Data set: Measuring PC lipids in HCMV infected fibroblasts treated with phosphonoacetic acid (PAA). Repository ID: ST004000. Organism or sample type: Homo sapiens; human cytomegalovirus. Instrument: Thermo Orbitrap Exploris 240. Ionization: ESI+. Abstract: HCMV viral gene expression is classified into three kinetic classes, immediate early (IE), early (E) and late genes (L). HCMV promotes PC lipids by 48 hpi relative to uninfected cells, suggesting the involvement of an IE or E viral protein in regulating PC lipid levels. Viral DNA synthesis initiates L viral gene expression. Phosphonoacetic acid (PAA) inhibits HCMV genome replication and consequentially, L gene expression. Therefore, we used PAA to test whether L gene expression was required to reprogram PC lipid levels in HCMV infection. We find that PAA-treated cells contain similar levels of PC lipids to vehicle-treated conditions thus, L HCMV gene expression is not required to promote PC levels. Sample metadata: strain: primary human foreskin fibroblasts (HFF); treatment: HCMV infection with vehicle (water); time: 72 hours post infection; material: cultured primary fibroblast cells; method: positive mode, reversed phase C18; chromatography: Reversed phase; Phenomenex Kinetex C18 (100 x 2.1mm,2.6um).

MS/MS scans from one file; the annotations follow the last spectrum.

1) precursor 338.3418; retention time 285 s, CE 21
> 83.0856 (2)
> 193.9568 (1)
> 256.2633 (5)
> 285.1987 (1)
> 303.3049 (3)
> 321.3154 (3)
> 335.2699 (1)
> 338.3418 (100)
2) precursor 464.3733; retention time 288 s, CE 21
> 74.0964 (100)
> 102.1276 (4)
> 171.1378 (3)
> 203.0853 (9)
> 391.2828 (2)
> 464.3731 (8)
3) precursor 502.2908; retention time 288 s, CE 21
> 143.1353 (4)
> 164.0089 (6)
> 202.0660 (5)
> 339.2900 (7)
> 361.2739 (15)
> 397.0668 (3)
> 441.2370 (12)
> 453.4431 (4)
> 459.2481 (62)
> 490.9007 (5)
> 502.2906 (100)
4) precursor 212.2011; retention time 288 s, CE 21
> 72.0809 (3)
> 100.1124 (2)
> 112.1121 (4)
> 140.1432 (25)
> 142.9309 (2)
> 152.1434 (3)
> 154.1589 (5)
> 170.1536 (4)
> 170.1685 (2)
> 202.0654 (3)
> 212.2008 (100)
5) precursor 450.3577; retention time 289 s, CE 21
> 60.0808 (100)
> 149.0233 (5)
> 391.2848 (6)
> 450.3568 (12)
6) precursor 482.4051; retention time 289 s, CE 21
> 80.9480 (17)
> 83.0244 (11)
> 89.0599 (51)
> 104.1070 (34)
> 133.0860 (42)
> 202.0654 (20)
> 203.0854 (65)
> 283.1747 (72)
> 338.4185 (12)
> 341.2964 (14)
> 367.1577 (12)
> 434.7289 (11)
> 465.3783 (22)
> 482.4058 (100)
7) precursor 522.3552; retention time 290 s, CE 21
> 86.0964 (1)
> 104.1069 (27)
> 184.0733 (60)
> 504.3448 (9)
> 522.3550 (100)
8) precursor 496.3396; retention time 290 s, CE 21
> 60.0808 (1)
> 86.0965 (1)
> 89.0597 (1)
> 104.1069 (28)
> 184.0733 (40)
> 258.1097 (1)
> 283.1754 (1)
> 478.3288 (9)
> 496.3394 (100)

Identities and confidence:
1 (338.3418): The ion is C22H44NO+.
Peaks:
- 338.3418 C22H44NO+ (precursor)
- 321.3154 C22H41O+
- 303.3049 C22H39+
- 256.2633 C16H34NO+
- 83.0856 C6H11+
Ranked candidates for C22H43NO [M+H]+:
- N-cyclohexylhexadecanamide, CCCCCCCCCCCCCCCC(=O)NC1CCCCC1: 0.14
- not listed: 0.86
2 (464.3733): Ion formula probably C28H50NO4+.
Peaks:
- 464.3731 C28H50NO4+ (precursor)
- 102.1276 C6H16N+
- 74.0964 C4H12N+
3 (502.2908): [M+Na]+ of C23H46NO7P. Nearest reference: LPE 18:1; the fit is partial.
Peaks:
- 502.2906 C23H46NNaO7P+ (precursor)
- 459.2481 C21H41NaO7P+
- 441.2370 C21H39NaO6P+
- 339.2900 C21H39O3+
- 164.0089 C2H8NNaO4P+
4 (212.2011): The ion is C13H26NO+.
Peaks:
- 212.2008 C13H26NO+ (precursor)
- 170.1536 C10H20NO+
- 154.1589 C10H20N+
- 152.1434 C10H18N+
- 140.1432 C9H18N+
- 112.1121 C7H14N+
- 100.1124 C6H14N+
- 72.0809 C4H10N+
5 (450.3577): The ion is C27H48NO4+.
Peaks:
- 450.3568 C27H48NO4+ (precursor)
- 391.2848 C24H39O4+
- 149.0233 C8H5O3+
- 60.0808 C3H10N+
6 (482.4051): The ion is C25H56NO7+. Likely class: Organooxygen compounds.
Peaks:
- 482.4058 C25H56NO7+ (precursor)
- 465.3783 C25H53O7+
- 283.1747 C12H27O7+
7 (522.3552): Level 3: LPC 18:1 | C26H52NO7P | [M+H]+. The chain is known only by its carbons and double bonds.
Peaks:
- 522.3550 C26H53NO7P+ (precursor)
- 504.3448 C26H51NO6P+
- 184.0733 C5H15NO4P+
- 104.1069 C5H14NO+
8 (496.3396): Fragments are those of a lysophosphatidylcholine. Mass fits LPC 16:0, C24H50NO7P, as [M+H]+.
Peaks:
- 496.3394 C24H51NO7P+ (precursor)
- 478.3288 C24H49NO6P+
- 184.0733 C5H15NO4P+
- 104.1069 C5H14NO+
